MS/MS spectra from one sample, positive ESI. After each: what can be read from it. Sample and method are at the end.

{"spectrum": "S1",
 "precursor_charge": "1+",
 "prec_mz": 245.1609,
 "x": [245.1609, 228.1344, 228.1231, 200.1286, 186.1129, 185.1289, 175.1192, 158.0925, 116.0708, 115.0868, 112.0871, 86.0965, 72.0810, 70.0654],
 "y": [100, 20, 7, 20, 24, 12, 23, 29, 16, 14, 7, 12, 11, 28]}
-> [M+H]+ of C10H20N4O3. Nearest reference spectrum C4:0 N-Acyl Arginine, C(=O)(O)C(CCCN=C(N)N)NC(=O)CCC; the fit is partial, so an isomer is as likely. tR 0.4 min.
Peak assignments: 245.1609 C10H21N4O3+ precursor; 228.1344 C10H18N3O3+ (NH3 lost); 186.1129 C9H16NO3+ (CH5N3 lost); 185.1289 C9H17N2O2+ (CH4N2O lost); 175.1192 C6H15N4O2+ (C4H6O lost); 158.0925 C6H12N3O2+ (C4H9NO lost); 116.0708 C5H10NO2+; 115.0868 C5H11N2O+; 112.0871 C5H10N3+; 72.0810 C4H10N+; 70.0654 C4H8N+

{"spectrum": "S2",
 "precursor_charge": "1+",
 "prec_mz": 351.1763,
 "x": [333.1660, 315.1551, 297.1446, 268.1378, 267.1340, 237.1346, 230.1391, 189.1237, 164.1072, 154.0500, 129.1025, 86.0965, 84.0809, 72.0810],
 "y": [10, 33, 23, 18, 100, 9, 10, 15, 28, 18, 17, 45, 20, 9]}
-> C14H27N2O8+; most likely C14H26N2O8 as [M+H]+. No structure assigned. Class: Carboxylic acids and derivatives. Confidence 0.97. tR 0.5 min.
Peak assignments: 333.1660 C14H25N2O7+ (H2O lost); 315.1551 C14H23N2O6+ (2 H2O lost); 297.1446 C14H21N2O5+ (3 H2O lost); 267.1340 C13H19N2O4+ (CH8O4 lost); 237.1346 C10H21O6+; 230.1391 C11H20NO4+; 189.1237 C8H17N2O3+; 164.1072 C10H14NO+; 154.0500 C7H8NO3+; 129.1025 C6H13N2O+; 86.0965 C5H12N+; 84.0809 C5H10N+; 72.0810 C4H10N+
Candidates for C14H26N2O8 [M+H]+, with the chance of each: CC(C)CC(NCC(=O)C(O)C(O)C(O)CO)C(=O)NCC(=O)O (in silico) (10%); CC(C)CC(NC(C=O)C(O)C(O)C(O)CO)C(=O)NCC(=O)O (in silico) (3%); something else (87%)

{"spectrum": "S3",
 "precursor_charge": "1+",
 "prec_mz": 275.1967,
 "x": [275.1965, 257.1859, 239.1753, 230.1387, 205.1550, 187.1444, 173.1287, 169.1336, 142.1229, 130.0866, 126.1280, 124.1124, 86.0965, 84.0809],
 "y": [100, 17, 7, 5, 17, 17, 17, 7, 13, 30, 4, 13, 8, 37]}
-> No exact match. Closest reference: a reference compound, CC(=O)NC(CCCCNC(C)CO)C(=O)O ([M+H]+ 247.1652), shifted by +28.0313 (+C2H4). That gives C13H26N2O4 ([M+H]+). The formula is firmer than the structure. tR 0.5 min.
Peak assignments: 275.1965 C13H27N2O4+ precursor; 257.1859 C13H25N2O3+ (H2O lost); 239.1753 C13H23N2O2+ (2 H2O lost); 205.1550 C9H21N2O3+ (C4H6O lost); 187.1444 C9H19N2O2+ (C4H8O2 lost); 169.1336 C9H17N2O+; 142.1229 C8H16NO+; 130.0866 C6H12NO2+; 126.1280 C8H16N+; 124.1124 C8H14N+; 86.0965 C5H12N+; 84.0809 C5H10N+

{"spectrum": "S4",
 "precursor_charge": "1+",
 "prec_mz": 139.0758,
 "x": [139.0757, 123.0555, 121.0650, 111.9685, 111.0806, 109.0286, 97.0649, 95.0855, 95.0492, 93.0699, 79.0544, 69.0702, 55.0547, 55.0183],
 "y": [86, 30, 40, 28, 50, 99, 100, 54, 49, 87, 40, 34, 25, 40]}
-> Ion formula C8H11O2+; adduct and structure open. Confidence 0.98. tR 0.5 min.
Peak assignments: 139.0757 C8H11O2+ precursor; 121.0650 C8H9O+ (H2O lost); 111.0806 C7H11O+ (CO lost); 109.0286 C6H5O2+ (C2H6 lost); 97.0649 C6H9O+ (C2H2O lost); 95.0855 C7H11+ (CO2 lost); 95.0492 C6H7O+ (C2H4O lost); 93.0699 C7H9+ (CH2O2 lost); 79.0544 C6H7+ (C2H4O2 lost); 69.0702 C5H9+ (C3H2O2 lost); 55.0547 C4H7+ (C4H4O2 lost); 55.0183 C3H3O+ (C5H8O lost)

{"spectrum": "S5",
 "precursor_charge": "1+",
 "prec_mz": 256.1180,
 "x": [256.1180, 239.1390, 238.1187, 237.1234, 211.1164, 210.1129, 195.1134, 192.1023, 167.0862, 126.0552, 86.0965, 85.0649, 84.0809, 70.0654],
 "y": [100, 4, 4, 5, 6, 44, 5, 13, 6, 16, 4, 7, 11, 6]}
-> C12H18NO5+; most likely C12H17NO5 as [M+H]+. No structure assigned. Class: Carboxylic acids and derivatives. Confidence 0.87. tR 0.5 min.
Peak assignments: 256.1180 C12H18NO5+ precursor; 210.1129 C11H16NO3+ (CH2O2 lost); 192.1023 C11H14NO2+ (CH2O2 + H2O lost); 126.0552 C6H8NO2+; 86.0965 C5H12N+; 85.0649 C5H9O+; 84.0809 C5H10N+; 70.0654 C4H8N+

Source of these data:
Organism or sample type: Homo sapiens
Mass spectrometer: Q Exactive
Study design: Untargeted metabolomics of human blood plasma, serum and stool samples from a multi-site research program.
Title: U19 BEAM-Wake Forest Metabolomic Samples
Keywords: Serum, Plasma, Fecal
Repository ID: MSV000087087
